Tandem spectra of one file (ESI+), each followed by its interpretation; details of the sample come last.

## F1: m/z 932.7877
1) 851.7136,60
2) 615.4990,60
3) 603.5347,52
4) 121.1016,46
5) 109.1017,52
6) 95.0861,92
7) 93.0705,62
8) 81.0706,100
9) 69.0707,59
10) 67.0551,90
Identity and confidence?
Best ion formula, uncertain: C57H106NO8+. RT = 712 s.
Assigned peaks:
- 67.0551 C5H7+
- 69.0707 C5H9+
- 81.0706 C6H9+
- 93.0705 C7H9+
- 95.0861 C7H11+
- 109.1017 C8H13+
- 121.1016 C9H13+
- 603.5347 C39H71O4+
- 615.4990 C39H67O5+
- 851.7136 C55H95O6+

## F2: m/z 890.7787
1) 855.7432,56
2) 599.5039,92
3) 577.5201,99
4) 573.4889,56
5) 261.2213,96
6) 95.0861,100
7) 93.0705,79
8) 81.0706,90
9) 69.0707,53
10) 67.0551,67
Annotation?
The ion is C55H104NO7+. RT = 717 s.
Assigned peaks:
- 67.0551 C5H7+
- 69.0707 C5H9+
- 81.0706 C6H9+
- 93.0705 C7H9+
- 95.0861 C7H11+
- 261.2213 C18H29O+
- 573.4889 C37H65O4+
- 577.5201 C37H69O4+
- 855.7432 C55H99O6+

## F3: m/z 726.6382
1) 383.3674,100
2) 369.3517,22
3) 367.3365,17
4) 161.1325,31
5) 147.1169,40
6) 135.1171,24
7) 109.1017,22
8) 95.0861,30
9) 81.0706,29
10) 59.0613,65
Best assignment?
The ion is C47H84NO4+. This ion alone may not settle the call. RT = 718 s.
Assigned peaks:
- 81.0706 C6H9+
- 95.0861 C7H11+
- 109.1017 C8H13+
- 135.1171 C10H15+
- 147.1169 C11H15+
- 161.1325 C12H17+
- 367.3365 C27H43+
- 369.3517 C27H45+
- 383.3674 C28H47+

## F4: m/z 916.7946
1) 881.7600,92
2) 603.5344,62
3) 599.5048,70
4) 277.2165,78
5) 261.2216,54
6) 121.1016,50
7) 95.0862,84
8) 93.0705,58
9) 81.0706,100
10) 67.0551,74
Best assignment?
The ion is C57H106NO7+. RT = 720 s.
Assigned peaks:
- 67.0551 C5H7+
- 81.0706 C6H9+
- 93.0705 C7H9+
- 95.0862 C7H11+
- 121.1016 C9H13+
- 261.2216 C18H29O+
- 277.2165 C18H29O2+
- 599.5048 C39H67O4+
- 603.5344 C39H71O4+
- 881.7600 C57H101O6+

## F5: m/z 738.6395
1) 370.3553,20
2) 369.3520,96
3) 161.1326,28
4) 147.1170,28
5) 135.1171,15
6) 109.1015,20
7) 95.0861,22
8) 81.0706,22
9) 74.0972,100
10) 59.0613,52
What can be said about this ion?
The ion is C48H84NO4+. RT = 722 s.
Assigned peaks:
- 81.0706 C6H9+
- 95.0861 C7H11+
- 109.1015 C8H13+
- 135.1171 C10H15+
- 147.1170 C11H15+
- 161.1326 C12H17+
- 369.3520 C27H45+

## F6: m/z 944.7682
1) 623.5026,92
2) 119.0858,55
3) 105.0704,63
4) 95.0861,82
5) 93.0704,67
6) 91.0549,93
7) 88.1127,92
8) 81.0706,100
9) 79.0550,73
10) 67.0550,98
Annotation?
The ion is C61H102NO6+. Likely class: Glycerolipids. RT = 742 s.
Assigned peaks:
- 67.0550 C5H7+
- 79.0550 C6H7+
- 81.0706 C6H9+
- 91.0549 C7H7+
- 93.0704 C7H9+
- 95.0861 C7H11+
- 105.0704 C8H9+
- 119.0858 C9H11+
- 623.5026 C41H67O4+

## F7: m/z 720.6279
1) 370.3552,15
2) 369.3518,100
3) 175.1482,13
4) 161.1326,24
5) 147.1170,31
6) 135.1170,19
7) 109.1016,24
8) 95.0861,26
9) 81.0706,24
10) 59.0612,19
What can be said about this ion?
Ion C48H82NO3+, likely [M+NH4]+ of C48H78O3; structure open. RT = 745 s.
Assigned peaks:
- 81.0706 C6H9+
- 95.0861 C7H11+
- 109.1016 C8H13+
- 135.1170 C10H15+
- 147.1170 C11H15+
- 161.1326 C12H17+
- 175.1482 C13H19+
- 369.3518 C27H45+

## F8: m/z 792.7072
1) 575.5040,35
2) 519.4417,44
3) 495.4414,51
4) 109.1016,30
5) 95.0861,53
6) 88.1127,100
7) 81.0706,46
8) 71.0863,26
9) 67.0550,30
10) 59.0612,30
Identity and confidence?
The ion is C49H94NO6+. RT = 747 s.
Assigned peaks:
- 67.0550 C5H7+
- 71.0863 C5H11+
- 81.0706 C6H9+
- 95.0861 C7H11+
- 109.1016 C8H13+
- 495.4414 C31H59O4+
- 519.4417 C33H59O4+
- 575.5040 C37H67O4+

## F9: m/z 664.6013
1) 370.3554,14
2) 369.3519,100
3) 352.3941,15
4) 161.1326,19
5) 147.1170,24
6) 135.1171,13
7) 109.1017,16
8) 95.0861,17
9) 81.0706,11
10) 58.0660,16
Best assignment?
The ion is C45H78NO2+. RT = 755 s.
Assigned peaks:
- 81.0706 C6H9+
- 95.0861 C7H11+
- 109.1017 C8H13+
- 135.1171 C10H15+
- 147.1170 C11H15+
- 161.1326 C12H17+
- 352.3941 C24H50N+
- 369.3519 C27H45+

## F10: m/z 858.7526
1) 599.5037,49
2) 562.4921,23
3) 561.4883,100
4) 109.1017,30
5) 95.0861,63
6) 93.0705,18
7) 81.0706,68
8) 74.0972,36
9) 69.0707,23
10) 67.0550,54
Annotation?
The ion is C54H100NO6+. RT = 757 s.
Assigned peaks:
- 67.0550 C5H7+
- 69.0707 C5H9+
- 81.0706 C6H9+
- 93.0705 C7H9+
- 95.0861 C7H11+
- 109.1017 C8H13+
- 561.4883 C36H65O4+
- 599.5037 C39H67O4+

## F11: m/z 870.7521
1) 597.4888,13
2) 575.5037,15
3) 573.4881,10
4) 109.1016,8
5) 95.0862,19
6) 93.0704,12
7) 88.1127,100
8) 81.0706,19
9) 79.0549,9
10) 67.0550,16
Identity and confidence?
The ion is C55H100NO6+. Likely class: Glycerolipids. RT = 758 s.
Assigned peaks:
- 67.0550 C5H7+
- 79.0549 C6H7+
- 81.0706 C6H9+
- 93.0704 C7H9+
- 95.0862 C7H11+
- 109.1016 C8H13+
- 573.4881 C37H65O4+
- 575.5037 C37H67O4+
- 597.4888 C39H65O4+

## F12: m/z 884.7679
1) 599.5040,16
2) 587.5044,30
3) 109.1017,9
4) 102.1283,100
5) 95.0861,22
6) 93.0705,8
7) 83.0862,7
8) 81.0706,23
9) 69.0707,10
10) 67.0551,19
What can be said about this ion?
The ion is C56H102NO6+. RT = 759 s.
Assigned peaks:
- 67.0551 C5H7+
- 69.0707 C5H9+
- 81.0706 C6H9+
- 83.0862 C6H11+
- 93.0705 C7H9+
- 95.0861 C7H11+
- 109.1017 C8H13+
- 587.5044 C38H67O4+
- 599.5040 C39H67O4+

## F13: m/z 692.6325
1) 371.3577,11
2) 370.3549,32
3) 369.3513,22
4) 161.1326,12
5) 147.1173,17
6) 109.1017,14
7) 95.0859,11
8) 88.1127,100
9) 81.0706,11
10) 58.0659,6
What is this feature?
The ion is C47H82NO2+. Likely class: Steroids and steroid derivatives. RT = 777 s.
Assigned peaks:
- 81.0706 C6H9+
- 95.0859 C7H11+
- 109.1017 C8H13+
- 147.1173 C11H15+
- 161.1326 C12H17+
- 369.3513 C27H45+

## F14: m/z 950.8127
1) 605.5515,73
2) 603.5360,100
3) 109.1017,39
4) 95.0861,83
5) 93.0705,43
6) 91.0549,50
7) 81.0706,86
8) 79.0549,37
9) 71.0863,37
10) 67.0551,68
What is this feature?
The ion is C61H108NO6+. RT = 784 s.
Assigned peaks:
- 67.0551 C5H7+
- 71.0863 C5H11+
- 79.0549 C6H7+
- 81.0706 C6H9+
- 91.0549 C7H7+
- 93.0705 C7H9+
- 95.0861 C7H11+
- 109.1017 C8H13+
- 603.5360 C39H71O4+
- 605.5515 C39H73O4+

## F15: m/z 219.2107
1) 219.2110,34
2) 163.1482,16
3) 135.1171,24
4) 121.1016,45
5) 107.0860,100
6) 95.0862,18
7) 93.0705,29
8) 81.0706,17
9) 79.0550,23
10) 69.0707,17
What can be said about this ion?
The ion is C16H27+. RT = 793 s.
Assigned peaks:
- 69.0707 C5H9+
- 79.0550 C6H7+
- 81.0706 C6H9+
- 93.0705 C7H9+
- 95.0862 C7H11+
- 107.0860 C8H11+
- 121.1016 C9H13+
- 135.1171 C10H15+
- 163.1482 C12H19+
- 219.2110 precursor

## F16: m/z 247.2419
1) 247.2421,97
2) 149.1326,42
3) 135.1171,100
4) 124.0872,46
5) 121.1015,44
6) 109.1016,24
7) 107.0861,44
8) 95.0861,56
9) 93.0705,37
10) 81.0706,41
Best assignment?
The ion is C18H31+. RT = 793 s.
Assigned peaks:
- 81.0706 C6H9+
- 93.0705 C7H9+
- 95.0861 C7H11+
- 107.0861 C8H11+
- 109.1016 C8H13+
- 121.1015 C9H13+
- 135.1171 C10H15+
- 149.1326 C11H17+
- 247.2421 precursor

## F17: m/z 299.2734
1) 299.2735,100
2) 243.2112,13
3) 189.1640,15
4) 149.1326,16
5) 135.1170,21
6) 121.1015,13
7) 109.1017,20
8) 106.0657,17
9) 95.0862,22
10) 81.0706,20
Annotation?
The ion is C22H35+. RT = 794 s.
Assigned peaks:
- 81.0706 C6H9+
- 95.0862 C7H11+
- 109.1017 C8H13+
- 121.1015 C9H13+
- 135.1170 C10H15+
- 149.1326 C11H17+
- 189.1640 C14H21+
- 243.2112 C18H27+
- 299.2735 precursor

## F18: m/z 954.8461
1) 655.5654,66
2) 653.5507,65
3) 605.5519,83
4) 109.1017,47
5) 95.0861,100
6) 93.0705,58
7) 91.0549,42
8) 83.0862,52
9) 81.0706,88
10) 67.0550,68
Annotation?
The ion is C61H112NO6+. RT = 803 s.
Assigned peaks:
- 67.0550 C5H7+
- 81.0706 C6H9+
- 83.0862 C6H11+
- 91.0549 C7H7+
- 93.0705 C7H9+
- 95.0861 C7H11+
- 109.1017 C8H13+
- 605.5519 C39H73O4+
- 653.5507 C43H73O4+
- 655.5654 C43H75O4+

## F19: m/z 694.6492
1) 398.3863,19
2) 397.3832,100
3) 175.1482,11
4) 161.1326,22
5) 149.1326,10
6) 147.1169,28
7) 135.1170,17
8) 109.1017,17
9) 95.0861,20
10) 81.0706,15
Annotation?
Ion C47H84NO2+, likely [M+NH4]+ of C47H80O2; structure open. RT = 807 s.
Ranked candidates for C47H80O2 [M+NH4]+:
- CCCCCCCCC=CCC=CCCCCC(=O)OC1CCC2(C)C(=CCC3C2CCC2(C)C(C(C)CCC(CC)C(C)C)CCC32)C1 (in silico), p=0.09
- CCCCCCCCCC=CC=CCCCCCC(=O)OC1CCC2(C)C(=CCC3C2CCC2(C)C(C(C)CCC(C)C(C)C)CCC32)C1, p=0.04
- something else, p=0.87
Assigned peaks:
- 81.0706 C6H9+
- 95.0861 C7H11+
- 109.1017 C8H13+
- 135.1170 C10H15+
- 147.1169 C11H15+
- 149.1326 C11H17+
- 161.1326 C12H17+
- 175.1482 C13H19+
- 397.3832 C29H49+

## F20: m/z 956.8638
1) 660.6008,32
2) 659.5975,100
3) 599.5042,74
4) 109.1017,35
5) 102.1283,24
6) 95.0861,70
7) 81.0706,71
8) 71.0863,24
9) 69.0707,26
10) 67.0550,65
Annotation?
The ion is C61H114NO6+. RT = 814 s.
Assigned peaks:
- 67.0550 C5H7+
- 69.0707 C5H9+
- 71.0863 C5H11+
- 81.0706 C6H9+
- 95.0861 C7H11+
- 109.1017 C8H13+
- 599.5042 C39H67O4+
- 659.5975 C43H79O4+

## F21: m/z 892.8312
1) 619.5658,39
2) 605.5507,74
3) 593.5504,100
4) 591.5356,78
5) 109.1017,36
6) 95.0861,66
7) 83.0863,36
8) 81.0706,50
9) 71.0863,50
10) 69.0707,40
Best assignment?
The ion is C56H110NO6+. RT = 818 s.
Assigned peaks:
- 69.0707 C5H9+
- 71.0863 C5H11+
- 81.0706 C6H9+
- 83.0863 C6H11+
- 95.0861 C7H11+
- 109.1017 C8H13+
- 591.5356 C38H71O4+
- 593.5504 C38H73O4+
- 605.5507 C39H73O4+
- 619.5658 C40H75O4+

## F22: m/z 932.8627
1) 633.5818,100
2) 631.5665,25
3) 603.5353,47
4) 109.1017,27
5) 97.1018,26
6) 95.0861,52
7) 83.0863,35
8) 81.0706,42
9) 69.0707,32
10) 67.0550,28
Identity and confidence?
triacylglycerol; TG 56:2; C59H110O6; [M+NH4]+. Only the total of carbons and double bonds is known. RT = 824 s.
Assigned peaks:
- 67.0550 C5H7+
- 69.0707 C5H9+
- 81.0706 C6H9+
- 83.0863 C6H11+
- 95.0861 C7H11+
- 97.1018 C7H13+
- 109.1017 C8H13+
- 603.5353 C39H71O4+
- 631.5665 C41H75O4+
- 633.5818 C41H77O4+

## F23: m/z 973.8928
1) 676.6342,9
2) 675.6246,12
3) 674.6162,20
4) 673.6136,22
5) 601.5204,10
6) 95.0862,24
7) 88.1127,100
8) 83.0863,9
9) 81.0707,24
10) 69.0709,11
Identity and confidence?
The ion is C61H117N2O6+. This ion alone may not settle the call. RT = 826 s.
Assigned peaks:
- 69.0709 C5H9+
- 81.0707 C6H9+
- 83.0863 C6H11+
- 88.1127 C5H14N+
- 95.0862 C7H11+
- 675.6246 C39H83N2O6+

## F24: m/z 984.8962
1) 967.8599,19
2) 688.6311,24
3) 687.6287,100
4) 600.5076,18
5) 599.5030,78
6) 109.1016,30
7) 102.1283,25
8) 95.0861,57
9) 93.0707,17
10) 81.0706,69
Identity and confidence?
The ion is C63H118NO6+. Likely class: Glycerolipids. RT = 828 s.
Assigned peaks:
- 81.0706 C6H9+
- 93.0707 C7H9+
- 95.0861 C7H11+
- 109.1016 C8H13+
- 599.5030 C39H67O4+
- 687.6287 C45H83O4+

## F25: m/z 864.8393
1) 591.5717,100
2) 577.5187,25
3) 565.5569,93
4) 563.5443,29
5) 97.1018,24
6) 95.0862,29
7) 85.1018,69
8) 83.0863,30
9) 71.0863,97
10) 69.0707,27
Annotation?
The ion is C55H110NO5+. RT = 833 s.
Assigned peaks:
- 69.0707 C5H9+
- 71.0863 C5H11+
- 83.0863 C6H11+
- 85.1018 C6H13+
- 95.0862 C7H11+
- 97.1018 C7H13+
- 563.5443 C37H71O3+
- 565.5569 C37H73O3+
- 591.5717 C39H75O3+

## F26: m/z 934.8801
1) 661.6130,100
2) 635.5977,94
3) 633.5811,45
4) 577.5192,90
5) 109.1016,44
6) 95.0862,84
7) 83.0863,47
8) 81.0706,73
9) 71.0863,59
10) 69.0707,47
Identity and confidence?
The ion is C59H116NO6+. RT = 837 s.
Assigned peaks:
- 69.0707 C5H9+
- 71.0863 C5H11+
- 81.0706 C6H9+
- 83.0863 C6H11+
- 95.0862 C7H11+
- 109.1016 C8H13+
- 577.5192 C37H69O4+
- 633.5811 C41H77O4+
- 635.5977 C41H79O4+
- 661.6130 C43H81O4+

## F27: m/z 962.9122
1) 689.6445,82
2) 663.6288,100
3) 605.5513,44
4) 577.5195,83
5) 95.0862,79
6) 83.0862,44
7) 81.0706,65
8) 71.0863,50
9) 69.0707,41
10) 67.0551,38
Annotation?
The ion is C61H120NO6+. Likely class: Glycerolipids. RT = 851 s.
Assigned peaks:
- 67.0551 C5H7+
- 69.0707 C5H9+
- 71.0863 C5H11+
- 81.0706 C6H9+
- 83.0862 C6H11+
- 95.0862 C7H11+
- 577.5195 C37H69O4+
- 605.5513 C39H73O4+
- 663.6288 C43H83O4+
- 689.6445 C45H85O4+

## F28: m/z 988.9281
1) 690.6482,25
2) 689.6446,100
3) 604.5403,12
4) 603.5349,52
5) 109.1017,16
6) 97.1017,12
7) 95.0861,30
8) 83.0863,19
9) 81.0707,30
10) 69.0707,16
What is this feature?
Level 3: TG 60:2 | C63H118O6 | [M+NH4]+. Only the total of carbons and double bonds is known. RT = 851 s.
Assigned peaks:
- 69.0707 C5H9+
- 81.0707 C6H9+
- 83.0863 C6H11+
- 95.0861 C7H11+
- 97.1017 C7H13+
- 109.1017 C8H13+
- 603.5349 C39H71O4+
- 689.6446 C45H85O4+

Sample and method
Species: Homo sapiens
Preparation in this study: Plasma lipids extracted with chloroform/methanol (2:1); Ultimate 3000 LC with X-select CSH C18 column, Q-Exactive in data-dependent mode, ESI+ and ESI-; pooled plasma QC.
Run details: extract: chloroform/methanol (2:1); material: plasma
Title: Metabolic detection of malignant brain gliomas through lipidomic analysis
Keywords: Malignant brain gliomas, Lipidomics
Repository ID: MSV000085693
